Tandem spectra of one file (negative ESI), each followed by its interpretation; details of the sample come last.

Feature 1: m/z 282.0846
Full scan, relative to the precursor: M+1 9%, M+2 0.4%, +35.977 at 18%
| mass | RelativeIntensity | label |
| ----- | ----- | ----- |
| 107.0359 | 5 | C4H3N4- |
| 108.0200 | 10 | C4H2N3O- |
| 126.0305 | 4 | C4H4N3O2- |
| 133.0152 | 35 |  |
| 150.0417 | 100 | C5H4N5O- (*n1cnc2c(=O)nc(N)[nH]c21) |
| 282.0839 | 15 | precursor |
Annotation?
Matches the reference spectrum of Guanosine. Formula C10H13N5O5, ion [M-H]-, structure Nc1nc(=O)c2ncn(C3OC(CO)C(O)C3O)c2[nH]1. Isomers are not excluded. RT = 5.1 min Collision energy 35.

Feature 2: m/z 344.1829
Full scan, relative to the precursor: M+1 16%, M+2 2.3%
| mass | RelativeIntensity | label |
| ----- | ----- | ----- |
| 58.0717 | 15 |  |
| 61.9879 | 25 |  |
| 64.8953 | 16 |  |
| 93.8569 | 16 |  |
| 116.0715 | 75 | C5H10NO2- |
| 118.0674 | 15 |  |
| 127.0505 | 19 | C5H7N2O2- |
| 128.0349 | 33 | C5H6NO3- |
| 165.1028 | 17 | C9H13N2O- |
| 171.1497 | 43 | C9H19N2O- |
| 183.1135 | 18 | C9H15N2O2- |
| 209.0928 | 70 | C10H13N2O3- |
| 215.1402 | 28 | C10H19N2O3- |
| 219.9269 | 17 |  |
| 227.1030 | 25 | C10H15N2O4- |
| 231.2386 | 15 |  |
| 267.2636 | 16 |  |
| 284.2677 | 21 |  |
| 326.1722 | 47 |  |
| 344.1819 | 100 | precursor |
Best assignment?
The ion is C15H26N3O6-. (p = 1.00). RT = 5.1 min Collision energy 35.

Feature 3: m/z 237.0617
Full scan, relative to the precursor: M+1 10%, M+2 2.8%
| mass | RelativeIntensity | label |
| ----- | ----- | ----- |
| 57.0341 | 5 | C3H5O- |
| 59.0134 | 11 | C2H3O2- |
| 87.0084 | 100 | C3H3O3- |
| 129.0189 | 15 | C5H5O4- |
Annotation?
The ion is C8H13O8-. (p = 1.00). RT = 5.1 min Collision energy 35.

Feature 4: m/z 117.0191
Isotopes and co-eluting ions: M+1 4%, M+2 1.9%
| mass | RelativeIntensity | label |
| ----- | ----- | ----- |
| 59.0133 | 3 |  |
| 73.0292 | 100 | C3H5O2- |
| 99.0082 | 5 | C4H3O3- |
| 99.9254 | 9 |  |
| 117.0189 | 10 | precursor |
Identity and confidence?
The ion is C4H5O4-. (p = 1.00). RT = 5.1 min Collision energy 35.

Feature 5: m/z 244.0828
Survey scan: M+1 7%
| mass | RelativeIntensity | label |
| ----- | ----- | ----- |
| 59.0135 | 100 | C2H3O2- |
| 72.0499 | 10 |  |
| 92.9275 | 11 |  |
| 94.9246 | 16 |  |
| 102.0554 | 32 | C4H8NO2- |
| 115.0396 | 21 | C5H7O3- |
| 128.0349 | 37 | C5H6NO3- |
| 146.0453 | 11 | C5H8NO4- |
| 165.8256 | 10 |  |
| 225.0146 | 9 |  |
Annotation?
The ion is C10H14NO6-. Likely class: Carboxylic acids and derivatives. (p = 1.00). RT = 5.1 min Collision energy 35.

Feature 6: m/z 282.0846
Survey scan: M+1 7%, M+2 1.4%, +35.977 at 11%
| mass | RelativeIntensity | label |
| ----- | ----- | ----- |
| 61.9880 | 7 |  |
| 107.0357 | 10 |  |
| 108.0198 | 4 | C4H2N3O- |
| 108.9014 | 8 |  |
| 110.8986 | 7 |  |
| 126.0301 | 5 | C4H4N3O2- |
| 133.0151 | 47 |  |
| 136.9030 | 3 |  |
| 150.0417 | 100 | C5H4N5O- (*n1cnc2c(=O)nc(N)[nH]c21) |
| 190.0261 | 3 |  |
| 220.8709 | 4 |  |
| 249.0402 | 3 |  |
| 282.0840 | 21 | precursor |
What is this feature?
Neutral formula C10H13N5O5 ([M-H]-); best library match Guanosine, SMILES Nc1nc(=O)c2ncn(C3OC(CO)C(O)C3O)c2[nH]1. Stereochemistry is not determined. RT = 5.1 min Collision energy 35.

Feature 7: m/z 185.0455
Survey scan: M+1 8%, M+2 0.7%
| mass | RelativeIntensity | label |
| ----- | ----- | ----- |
| 79.0547 | 4 |  |
| 95.0499 | 6 | C6H7O- |
| 97.0655 | 100 | C6H9O- |
| 108.9014 | 3 |  |
| 110.8985 | 3 |  |
Annotation?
Likely formula C8H10O5 ([M-H]-, ion C8H9O5-). (p = 0.97). RT = 5.2 min Collision energy 35.
Possible structures for C8H10O5 [M-H]- (probability): 3-(2-hydroxy-4-methyl-5-oxo-2H-furan-3-yl)propanoic acid, CC1=C(CCC(=O)O)C(O)OC1=O: 10%; none of these: 90%

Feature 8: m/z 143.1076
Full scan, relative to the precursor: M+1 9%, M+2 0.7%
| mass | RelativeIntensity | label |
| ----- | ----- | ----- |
| 59.0135 | 100 | C2H3O2- |
| 143.1073 | 34 | precursor |
What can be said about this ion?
The ion is C8H15O2-. (p = 0.99). RT = 5.2 min Collision energy 35.

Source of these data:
Sample origin: Vibrio cholerae
MS platform: Thermo Fusion Orbitrap
Run details: strain: N16961 background; method: hilic neg; material: bacterial cells; factor: mutanat; sample source: Bacterial origin
Title: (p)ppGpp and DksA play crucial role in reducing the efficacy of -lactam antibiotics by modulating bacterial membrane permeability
